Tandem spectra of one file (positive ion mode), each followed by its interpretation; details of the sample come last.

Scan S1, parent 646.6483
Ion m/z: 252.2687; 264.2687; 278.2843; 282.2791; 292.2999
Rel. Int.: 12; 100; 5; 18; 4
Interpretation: [M+H-H2O]+ of Cer 18:1;O2/25:0, C43H85NO3 (rule-based lipid annotation). Double-bond positions are not determined. Retention 25.7 min.
Fragment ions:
  m/z 292.2999 C20H38N+
  m/z 282.2791 C18H36NO+
  m/z 278.2843 C19H36N+
  m/z 264.2687 C18H34N+
  m/z 252.2687 C17H34N+

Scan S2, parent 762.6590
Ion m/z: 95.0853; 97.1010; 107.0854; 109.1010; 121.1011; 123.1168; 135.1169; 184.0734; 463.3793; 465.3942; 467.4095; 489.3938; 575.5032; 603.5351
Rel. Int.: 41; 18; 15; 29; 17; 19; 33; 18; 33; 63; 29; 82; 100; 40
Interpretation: triacylglycerol; TG 44:3; C47H84O6; [M+NH4]+. Sum composition; the individual chains are not resolved. Retention 25.8 min.
Fragment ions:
  m/z 603.5351 C39H71O4+
  m/z 575.5032 C37H67O4+
  m/z 489.3938 C31H53O4+
  m/z 467.4095 C29H55O4+
  m/z 465.3942 C29H53O4+
  m/z 463.3793 C29H51O4+
  m/z 135.1169 C10H15+
  m/z 123.1168 C9H15+
  m/z 121.1011 C9H13+
  m/z 109.1010 C8H13+
  m/z 107.0854 C8H11+
  m/z 97.1010 C7H13+
  m/z 95.0853 C7H11+

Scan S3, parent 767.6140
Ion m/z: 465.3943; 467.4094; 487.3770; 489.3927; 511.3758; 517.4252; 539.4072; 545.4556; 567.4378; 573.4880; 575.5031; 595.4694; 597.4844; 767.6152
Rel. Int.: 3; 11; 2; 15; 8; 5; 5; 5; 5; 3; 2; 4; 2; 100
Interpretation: Likely formula C47H84O6 ([M+Na]+, ion C47H84NaO6+). Likely class: Glycerolipids. Retention 25.7 min.
Fragment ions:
  m/z 767.6152 C47H84NaO6+ precursor
  m/z 597.4844 C37H66NaO4+
  m/z 595.4694 C37H64NaO4+
  m/z 573.4880 C37H65O4+
  m/z 567.4378 C35H60NaO4+
  m/z 539.4072 C33H56NaO4+
  m/z 517.4252 C33H57O4+
  m/z 511.3758 C31H52NaO4+
  m/z 467.4094 C29H55O4+
  m/z 465.3943 C29H53O4+

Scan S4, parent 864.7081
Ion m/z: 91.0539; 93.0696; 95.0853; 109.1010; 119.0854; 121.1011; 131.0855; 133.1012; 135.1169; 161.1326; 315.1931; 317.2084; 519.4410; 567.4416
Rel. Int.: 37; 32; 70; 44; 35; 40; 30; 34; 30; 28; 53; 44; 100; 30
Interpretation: Lipid: TG 52:8 (C55H90O6, [M+NH4]+). Sum composition; the individual chains are not resolved. Retention 25.8 min.
Fragment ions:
  m/z 567.4416 C37H59O4+
  m/z 519.4410 C33H59O4+
  m/z 161.1326 C12H17+
  m/z 135.1169 C10H15+
  m/z 133.1012 C10H13+
  m/z 131.0855 C10H11+
  m/z 121.1011 C9H13+
  m/z 119.0854 C9H11+
  m/z 109.1010 C8H13+
  m/z 95.0853 C7H11+
  m/z 93.0696 C7H9+
  m/z 91.0539 C7H7+

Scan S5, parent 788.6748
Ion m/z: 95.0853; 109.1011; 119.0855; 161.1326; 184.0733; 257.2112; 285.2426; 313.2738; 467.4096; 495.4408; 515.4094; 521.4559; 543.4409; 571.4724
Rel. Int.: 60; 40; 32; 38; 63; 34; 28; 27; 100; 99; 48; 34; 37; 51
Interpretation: Lipid: TG 46:4 (C49H86O6, [M+NH4]+). Retention 25.9 min.
Fragment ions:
  m/z 571.4724 C37H63O4+
  m/z 543.4409 C35H59O4+
  m/z 521.4559 C33H61O4+
  m/z 515.4094 C33H55O4+
  m/z 495.4408 C31H59O4+
  m/z 467.4096 C29H55O4+
  m/z 313.2738 C19H37O3+
  m/z 285.2426 C17H33O3+
  m/z 257.2112 C15H29O3+
  m/z 161.1326 C12H17+
  m/z 119.0855 C9H11+
  m/z 109.1011 C8H13+
  m/z 95.0853 C7H11+

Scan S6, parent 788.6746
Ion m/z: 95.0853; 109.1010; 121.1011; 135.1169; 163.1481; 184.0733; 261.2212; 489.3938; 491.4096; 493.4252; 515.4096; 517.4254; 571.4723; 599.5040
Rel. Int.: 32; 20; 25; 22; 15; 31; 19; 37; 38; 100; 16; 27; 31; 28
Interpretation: Lipid: TG 46:4 (C49H86O6, [M+NH4]+). Only the total of carbons and double bonds is known. Retention 25.7 min.
Fragment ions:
  m/z 599.5040 C39H67O4+
  m/z 571.4723 C37H63O4+
  m/z 517.4254 C33H57O4+
  m/z 515.4096 C33H55O4+
  m/z 493.4252 C31H57O4+
  m/z 491.4096 C31H55O4+
  m/z 489.3938 C31H53O4+
  m/z 261.2212 C18H29O+
  m/z 163.1481 C12H19+
  m/z 135.1169 C10H15+
  m/z 121.1011 C9H13+
  m/z 109.1010 C8H13+
  m/z 95.0853 C7H11+

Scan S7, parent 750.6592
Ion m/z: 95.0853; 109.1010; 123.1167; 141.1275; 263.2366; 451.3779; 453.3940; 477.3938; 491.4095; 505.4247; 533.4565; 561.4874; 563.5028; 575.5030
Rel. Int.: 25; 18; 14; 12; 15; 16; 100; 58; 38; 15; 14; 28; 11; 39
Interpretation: [M+NH4]+ of TG 43:2, C46H84O6 (rule-based lipid annotation). Retention 25.8 min.
Fragment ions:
  m/z 575.5030 C37H67O4+
  m/z 563.5028 C36H67O4+
  m/z 561.4874 C36H65O4+
  m/z 533.4565 C34H61O4+
  m/z 505.4247 C32H57O4+
  m/z 491.4095 C31H55O4+
  m/z 477.3938 C30H53O4+
  m/z 453.3940 C28H53O4+
  m/z 451.3779 C28H51O4+
  m/z 263.2366 C18H31O+
  m/z 141.1275 C9H17O+
  m/z 123.1167 C9H15+
  m/z 109.1010 C8H13+
  m/z 95.0853 C7H11+

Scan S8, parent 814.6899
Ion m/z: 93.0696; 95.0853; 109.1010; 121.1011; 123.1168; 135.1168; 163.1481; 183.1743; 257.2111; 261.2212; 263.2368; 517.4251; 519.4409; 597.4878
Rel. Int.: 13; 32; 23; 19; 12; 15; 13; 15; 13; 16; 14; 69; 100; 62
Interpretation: Lipid: TG 48:5 (C51H88O6, [M+NH4]+). Retention 25.8 min.
Fragment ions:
  m/z 597.4878 C39H65O4+
  m/z 519.4409 C33H59O4+
  m/z 517.4251 C33H57O4+
  m/z 263.2368 C18H31O+
  m/z 261.2212 C18H29O+
  m/z 257.2111 C15H29O3+
  m/z 183.1743 C12H23O+
  m/z 163.1481 C12H19+
  m/z 135.1168 C10H15+
  m/z 123.1168 C9H15+
  m/z 121.1011 C9H13+
  m/z 109.1010 C8H13+
  m/z 95.0853 C7H11+
  m/z 93.0696 C7H9+

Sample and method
Sample origin: Homo sapiens
Instrument: LTQ Velos ETD
Method: LC-MS/MS lipidomics positive mode
Clinical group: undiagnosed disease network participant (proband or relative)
Material: blood plasma
Data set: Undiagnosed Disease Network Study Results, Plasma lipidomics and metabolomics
